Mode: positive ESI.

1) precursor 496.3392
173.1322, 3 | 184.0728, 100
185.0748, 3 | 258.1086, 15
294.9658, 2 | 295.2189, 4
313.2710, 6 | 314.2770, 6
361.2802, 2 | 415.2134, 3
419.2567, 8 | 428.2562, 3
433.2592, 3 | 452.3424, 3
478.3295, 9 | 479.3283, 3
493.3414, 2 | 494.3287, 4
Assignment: Ion formula C24H51NO7P+; adduct and structure open. Likely class: Glycerophospholipids. Confidence 1.00. RT 393 s.
Peak assignments: m/z 184.0728 C5H15NO4P+; m/z 419.2567 C21H40O6P+; m/z 478.3295 C24H49NO6P+

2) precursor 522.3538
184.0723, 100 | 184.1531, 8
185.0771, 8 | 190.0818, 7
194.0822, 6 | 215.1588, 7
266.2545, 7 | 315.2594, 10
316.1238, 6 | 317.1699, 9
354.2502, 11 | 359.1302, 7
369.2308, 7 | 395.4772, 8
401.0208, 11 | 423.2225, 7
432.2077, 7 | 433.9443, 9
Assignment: Ion formula C26H53NO7P+; adduct and structure open. Likely class: Glycerophospholipids. Confidence 0.97. RT 395 s.
Peak assignments: m/z 184.0723 C5H15NO4P+

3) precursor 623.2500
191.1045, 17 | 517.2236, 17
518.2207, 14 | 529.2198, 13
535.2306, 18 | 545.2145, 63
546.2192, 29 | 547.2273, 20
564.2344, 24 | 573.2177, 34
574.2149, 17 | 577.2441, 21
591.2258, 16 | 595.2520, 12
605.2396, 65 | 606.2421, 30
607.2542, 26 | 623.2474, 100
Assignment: Likely formula C35H34N4O7 ([M+H]+, ion C35H35N4O7+). Confidence 0.94. RT 436 s.
Peak assignments: m/z 191.1045 C10H13N3O+•; m/z 518.2207 C33H30N2O4+•; m/z 545.2145 C30H31N3O7+•; m/z 564.2344 C33H32N4O5+•; m/z 577.2441 C34H33N4O5+; m/z 591.2258 C34H31N4O6+; m/z 595.2520 C34H35N4O6+; m/z 605.2396 C35H33N4O6+; m/z 623.2474 C35H35N4O7+ (precursor)

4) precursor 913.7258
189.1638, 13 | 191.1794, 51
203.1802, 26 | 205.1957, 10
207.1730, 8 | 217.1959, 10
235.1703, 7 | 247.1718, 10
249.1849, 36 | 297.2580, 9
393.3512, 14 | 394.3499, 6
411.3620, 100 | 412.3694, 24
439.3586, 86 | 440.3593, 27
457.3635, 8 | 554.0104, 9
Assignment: Ion formula C60H97O6+; adduct and structure open. Confidence 0.96. RT 473 s.
Peak assignments: m/z 189.1638 C14H21+; m/z 191.1794 C14H23+; m/z 203.1802 C15H23+; m/z 205.1957 C15H25+; m/z 217.1959 C16H25+; m/z 249.1849 C16H25O2+; m/z 297.2580 C22H33+; m/z 393.3512 C29H45+; m/z 411.3620 C29H47O+; m/z 412.3694 C29H48O+•; m/z 439.3586 C30H47O2+

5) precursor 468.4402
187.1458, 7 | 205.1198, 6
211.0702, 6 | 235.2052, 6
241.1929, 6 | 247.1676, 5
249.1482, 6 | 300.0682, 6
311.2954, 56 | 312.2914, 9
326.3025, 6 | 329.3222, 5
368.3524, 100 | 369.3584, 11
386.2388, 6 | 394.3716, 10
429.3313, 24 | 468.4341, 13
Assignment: Ion formula C29H58NO3+; adduct and structure open. Confidence 0.92. RT 485 s.
Peak assignments: m/z 235.2052 C16H27O+; m/z 311.2954 C20H39O2+; m/z 368.3524 C23H46NO2+

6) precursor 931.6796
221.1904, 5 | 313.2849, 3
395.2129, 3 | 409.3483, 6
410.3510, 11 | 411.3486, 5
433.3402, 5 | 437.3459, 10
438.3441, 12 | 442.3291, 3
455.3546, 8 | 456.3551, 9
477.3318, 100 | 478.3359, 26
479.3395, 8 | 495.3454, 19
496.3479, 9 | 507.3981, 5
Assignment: Ion formula C60H92NaO6+; adduct and structure open. Another ion of the same compound would help confirm this. Confidence 0.92. RT 495 s.
Peak assignments: m/z 221.1904 C15H25O+; m/z 410.3510 C27H47NaO+•; m/z 477.3318 C30H46NaO3+

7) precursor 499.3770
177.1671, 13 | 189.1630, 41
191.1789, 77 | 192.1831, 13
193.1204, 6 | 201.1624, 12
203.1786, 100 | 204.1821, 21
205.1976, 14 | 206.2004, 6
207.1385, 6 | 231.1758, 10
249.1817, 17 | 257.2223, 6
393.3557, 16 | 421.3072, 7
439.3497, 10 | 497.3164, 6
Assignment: Ion formula C32H51O4+; adduct and structure open. Likely class: Prenol lipids. Confidence 1.00. RT 524 s.
Peak assignments: m/z 189.1630 C14H21+; m/z 191.1789 C14H23+; m/z 203.1786 C15H23+; m/z 207.1385 C13H19O2+

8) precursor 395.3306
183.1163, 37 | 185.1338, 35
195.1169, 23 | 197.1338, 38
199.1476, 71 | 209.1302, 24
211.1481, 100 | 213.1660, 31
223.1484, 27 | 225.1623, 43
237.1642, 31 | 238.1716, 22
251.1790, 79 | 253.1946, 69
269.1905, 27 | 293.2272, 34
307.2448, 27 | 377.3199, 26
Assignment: Ion formula C28H43O+; adduct and structure open. Confidence 1.00. RT 535 s.
Peak assignments: m/z 183.1163 C14H15+; m/z 195.1169 C15H15+; m/z 199.1476 C15H19+; m/z 211.1481 C16H19+; m/z 223.1484 C17H19+; m/z 237.1642 C18H21+; m/z 238.1716 C18H22+•; m/z 251.1790 C19H23+; m/z 253.1946 C19H25+; m/z 269.1905 C19H25O+; m/z 293.2272 C22H29+; m/z 377.3199 C28H41+

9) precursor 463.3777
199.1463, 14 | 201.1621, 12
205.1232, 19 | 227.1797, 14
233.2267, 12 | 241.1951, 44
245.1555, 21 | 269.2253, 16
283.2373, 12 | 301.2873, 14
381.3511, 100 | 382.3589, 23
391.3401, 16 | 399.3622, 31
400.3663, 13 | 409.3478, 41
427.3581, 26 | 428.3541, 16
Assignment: Likely formula C29H50O4 ([M+H]+, ion C29H51O4+). Confidence 0.96. RT 537 s.
Peak assignments: m/z 227.1797 C17H23+; m/z 233.2267 C17H29+; m/z 241.1951 C18H25+; m/z 301.2873 C22H37+; m/z 381.3511 C28H45+; m/z 382.3589 C28H46+•; m/z 399.3622 C28H47O+; m/z 409.3478 C29H45O+; m/z 427.3581 C29H47O2+

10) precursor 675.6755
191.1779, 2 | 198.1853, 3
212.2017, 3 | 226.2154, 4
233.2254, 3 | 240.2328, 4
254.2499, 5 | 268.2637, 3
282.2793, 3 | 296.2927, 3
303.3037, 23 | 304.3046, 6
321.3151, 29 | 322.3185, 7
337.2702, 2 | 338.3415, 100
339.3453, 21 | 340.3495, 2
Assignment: Ion formula C44H87N2O2+; adduct and structure open. Likely class: Fatty Acyls. Confidence 1.00. RT 554 s.
Peak assignments: m/z 240.2328 C15H30NO+; m/z 303.3037 C22H39+; m/z 321.3151 C22H41O+; m/z 338.3415 C22H44NO+

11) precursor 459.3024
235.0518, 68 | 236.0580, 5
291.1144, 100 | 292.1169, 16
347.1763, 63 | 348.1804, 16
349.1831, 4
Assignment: Likely formula C28H43O3P ([M+H]+, ion C28H44O3P+). Confidence 0.91. RT 565 s.
Candidates for C28H43O3P [M+H]+, with the chance of each: bis(2,4-ditert-butylphenyl) hydrogen phosphite, CC(C)(C)c1ccc(OP(O)Oc2ccc(C(C)(C)C)cc2C(C)(C)C)c(C(C)(C)C)c1 (49%); bis(3,5-ditert-butylphenyl) hydrogen phosphite, CC(C)(C)c1cc(OP(O)Oc2cc(C(C)(C)C)cc(C(C)(C)C)c2)cc(C(C)(C)C)c1 (3%); bis(3,4-ditert-butylphenyl) hydrogen phosphite, CC(C)(C)c1ccc(OP(O)Oc2ccc(C(C)(C)C)c(C(C)(C)C)c2)cc1C(C)(C)C (3%); none of these (45%)
Peak assignments: m/z 235.0518 C12H12O3P+; m/z 291.1144 C16H20O3P+; m/z 347.1763 C20H28O3P+

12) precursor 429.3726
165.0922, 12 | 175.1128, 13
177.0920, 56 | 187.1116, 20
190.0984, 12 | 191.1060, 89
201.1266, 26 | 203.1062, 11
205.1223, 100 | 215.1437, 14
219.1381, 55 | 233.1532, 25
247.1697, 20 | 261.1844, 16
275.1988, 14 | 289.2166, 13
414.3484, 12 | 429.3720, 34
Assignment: Ion formula C29H49O2+; adduct and structure open. Confidence 0.91. RT 602 s.
Candidates, with the chance of each: Cc1c(C)c2c(c(C)c1O)C=CC(C)(CCCC(C)CCCC(C)CCCC(C)C)O2 as [M+H]+ (14%); Tocopherylquinone, CC1=C(C)C(=O)C(CCC(C)(O)CCCC(C)CCCC(C)CCCC(C)C)=C(C)C1=O as [M+H-H2O]+ (4%); none of these (82%)
Peak assignments: m/z 187.1116 C13H15O+; m/z 190.0984 C12H14O2+•; m/z 191.1060 C12H15O2+; m/z 201.1266 C14H17O+; m/z 203.1062 C13H15O2+; m/z 205.1223 C13H17O2+; m/z 215.1437 C15H19O+; m/z 219.1381 C14H19O2+; m/z 233.1532 C15H21O2+; m/z 247.1697 C16H23O2+; m/z 261.1844 C17H25O2+; m/z 289.2166 C19H29O2+; m/z 414.3484 C28H46O2+•; m/z 429.3720 C29H49O2+ (precursor)

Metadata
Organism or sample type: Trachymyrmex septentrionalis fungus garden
Mass spectrometer: maXis
Study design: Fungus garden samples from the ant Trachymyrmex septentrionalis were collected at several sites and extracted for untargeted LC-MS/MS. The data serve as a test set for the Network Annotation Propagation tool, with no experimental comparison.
Extract: dichloromethane/methanol
Material: fungus garden
Method: C18 reversed phase, ESI, maXis Q-TOF
Data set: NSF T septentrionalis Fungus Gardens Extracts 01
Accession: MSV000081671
